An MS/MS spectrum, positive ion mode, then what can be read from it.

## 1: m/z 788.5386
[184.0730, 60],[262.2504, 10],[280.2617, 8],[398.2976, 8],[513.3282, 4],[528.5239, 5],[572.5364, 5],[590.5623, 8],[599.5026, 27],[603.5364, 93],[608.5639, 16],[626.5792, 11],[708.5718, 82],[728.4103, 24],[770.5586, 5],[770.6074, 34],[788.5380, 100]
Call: Lipid: PS 36:2 (C42H78NO10P, [M+H]+). Eluted at 5.0 min.
Annotated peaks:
  599.5026 = C39H67O4+
  603.5364 = C39H71O4+
  608.5639 = C38H74NO4+
  788.5380 = precursor

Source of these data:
Sample origin: Mus musculus
Enos background: +/+
Health: control
Genotype: db/m
Material: sciatic nerve
Dataset: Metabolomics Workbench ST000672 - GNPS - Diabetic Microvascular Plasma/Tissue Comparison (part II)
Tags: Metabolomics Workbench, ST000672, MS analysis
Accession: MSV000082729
